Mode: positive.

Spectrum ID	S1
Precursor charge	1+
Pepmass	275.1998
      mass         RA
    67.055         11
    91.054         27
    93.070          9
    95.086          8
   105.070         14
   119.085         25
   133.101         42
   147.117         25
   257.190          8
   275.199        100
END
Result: Ion formula C18H27O2+; adduct and structure open. Likely class: Fatty Acyls. (p = 1.00). Retention 4.7 min.
Peak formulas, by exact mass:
  67.055: C5H7+
  91.054: C7H7+
  93.070: C7H9+
  95.086: C7H11+
  105.070: C8H9+
  119.085: C9H11+
  133.101: C10H13+
  147.117: C11H15+
  257.190: C18H25O+ (H2O lost)
  275.199: C18H27O2+ (precursor)

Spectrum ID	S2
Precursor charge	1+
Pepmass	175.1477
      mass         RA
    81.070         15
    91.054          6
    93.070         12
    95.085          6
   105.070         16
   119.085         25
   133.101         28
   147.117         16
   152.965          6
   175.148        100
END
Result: Ion formula C13H19+; adduct and structure open. (p = 1.00). Retention 4.8 min.
Peak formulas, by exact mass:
  81.070: C6H9+ (C7H10 lost)
  91.054: C7H7+ (C6H12 lost)
  93.070: C7H9+ (C6H10 lost)
  95.085: C7H11+ (C6H8 lost)
  105.070: C8H9+ (C5H10 lost)
  119.085: C9H11+ (C4H8 lost)
  133.101: C10H13+ (C3H6 lost)
  147.117: C11H15+ (C2H4 lost)
  175.148: C13H19+ (precursor)
Chance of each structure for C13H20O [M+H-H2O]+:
  12% 2,5,5-trimethyl-1,3,6,7-tetrahydronaphthalen-2-ol, CC1(O)CC=C2C(=CCCC2(C)C)C1
  3% CC1=CC2=CC(O)CC(C)(C)C2CC1 (in silico)
  85% not listed

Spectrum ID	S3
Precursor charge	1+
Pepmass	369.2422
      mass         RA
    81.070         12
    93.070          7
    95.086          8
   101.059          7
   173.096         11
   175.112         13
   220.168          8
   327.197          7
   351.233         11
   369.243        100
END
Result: Ion formula C24H33O3+; adduct and structure open. (p = 1.00). Retention 4.8 min.
Peak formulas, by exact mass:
  81.070: C6H9+
  93.070: C7H9+
  95.086: C7H11+
  101.059: C5H9O2+
  173.096: C12H13O+
  175.112: C12H15O+
  327.197: C21H27O3+ (C3H6 lost)
  351.233: C24H31O2+ (H2O lost)
  369.243: C24H33O3+ (precursor)

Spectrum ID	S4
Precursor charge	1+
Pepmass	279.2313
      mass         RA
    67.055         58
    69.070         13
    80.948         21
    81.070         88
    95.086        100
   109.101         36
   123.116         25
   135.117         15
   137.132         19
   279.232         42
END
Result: Ion formula C18H31O2+; adduct and structure open. Likely class: Fatty Acyls. (p = 1.00). Retention 4.8 min.
Peak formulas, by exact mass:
  67.055: C5H7+
  69.070: C5H9+
  81.070: C6H9+
  95.086: C7H11+
  109.101: C8H13+
  123.116: C9H15+
  135.117: C10H15+
  137.132: C10H17+
  279.232: C18H31O2+ (precursor)

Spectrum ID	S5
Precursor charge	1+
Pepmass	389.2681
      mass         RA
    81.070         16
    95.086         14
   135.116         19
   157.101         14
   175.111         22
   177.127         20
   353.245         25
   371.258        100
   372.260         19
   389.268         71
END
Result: Ion formula C24H37O4+; adduct and structure open. Likely class: Steroids and steroid derivatives. (p = 1.00). Retention 4.9 min.
Peak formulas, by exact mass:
  81.070: C6H9+
  95.086: C7H11+
  135.116: C10H15+
  157.101: C12H13+
  175.111: C12H15O+
  177.127: C12H17O+
  371.258: C24H35O3+ (H2O lost)
  389.268: C24H37O4+ (precursor)
Chance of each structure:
  30% CC(CCC(=O)O)C1CCC2C3C(=O)C(O)C4CC(O)CCC4(C)C3CCC12C as [M+H-H2O]+
  7% 9(11),(5beta)-Cholenic acid-3alpha-ol-12-one, CC(CCC(=O)O)C1CCC2C3CCC4CC(O)CCC4(C)C3=CC(=O)C12C as [M+H]+
  5% 3beta-Hydroxy-11-oxo-5beta-chol-8-en-24-oic Acid, CC(CCC(=O)O)C1CCC2C3=C(C(=O)CC21C)C1(C)CCC(O)CC1CC3 as [M+H]+
  4% 3,6-Diketocholanic acid, CC(CCC(=O)O)C1CCC2C3CC(=O)C4CC(=O)CCC4(C)C3CCC12C as [M+H]+
  54% not listed

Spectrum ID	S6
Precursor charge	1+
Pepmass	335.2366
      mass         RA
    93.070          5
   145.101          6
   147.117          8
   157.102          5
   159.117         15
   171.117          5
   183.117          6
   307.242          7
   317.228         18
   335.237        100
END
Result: Ion formula probably C24H31O+. Possibly formed in the source. (p = 0.83). Retention 4.9 min.
Peak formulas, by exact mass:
  93.070: C7H9+
  145.101: C11H13+
  147.117: C11H15+
  157.102: C12H13+
  159.117: C12H15+
  171.117: C13H15+
  183.117: C14H15+
  307.242: C23H31+ (CO lost)
  317.228: C24H29+ (H2O lost)
  335.237: C24H31O+ (precursor)

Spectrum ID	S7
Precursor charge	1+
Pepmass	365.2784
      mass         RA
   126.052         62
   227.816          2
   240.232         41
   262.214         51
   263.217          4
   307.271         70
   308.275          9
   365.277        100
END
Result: [M+Na]+ of C19H38N2O3: Lauramidopropyl betaine, CCCCCCCCCCCC(=O)NCCC[N+](C)(C)CC(=O)[O-], or an isomer much like it. Likely class: Carboxylic acids and derivatives. (p = 0.94). Retention 4.9 min.
Peak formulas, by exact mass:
  126.052: C4H9NNaO2+
  240.232: C15H30NO+
  262.214: C15H29NNaO+
  307.271: C17H36N2NaO+ (C2H2O2 lost)
  365.277: C19H38N2NaO3+ (precursor)
Chance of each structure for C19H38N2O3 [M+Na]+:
  94% Lauramidopropyl betaine, CCCCCCCCCCCC(=O)NCCC[N+](C)(C)CC(=O)[O-]
  6% not listed

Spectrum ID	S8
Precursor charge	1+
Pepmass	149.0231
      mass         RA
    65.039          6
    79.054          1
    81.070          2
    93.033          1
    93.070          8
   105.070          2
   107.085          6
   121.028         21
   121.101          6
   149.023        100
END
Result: Ion formula C8H5O3+; adduct and structure open. (p = 1.00). Retention 5.0 min.
Peak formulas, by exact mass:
  65.039: C5H5+ (C3O3 lost)
  93.033: C6H5O+ (C2O2 lost)
  121.028: C7H5O2+ (CO lost)
  149.023: C8H5O3+ (precursor)

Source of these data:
Sample origin: Rattus
Mass spectrometer: Q Exactive
Preparation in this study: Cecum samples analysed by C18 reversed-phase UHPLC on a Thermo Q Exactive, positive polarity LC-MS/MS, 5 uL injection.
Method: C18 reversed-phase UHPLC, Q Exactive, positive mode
Material: cecum
Project: SEED - Rat Cecum
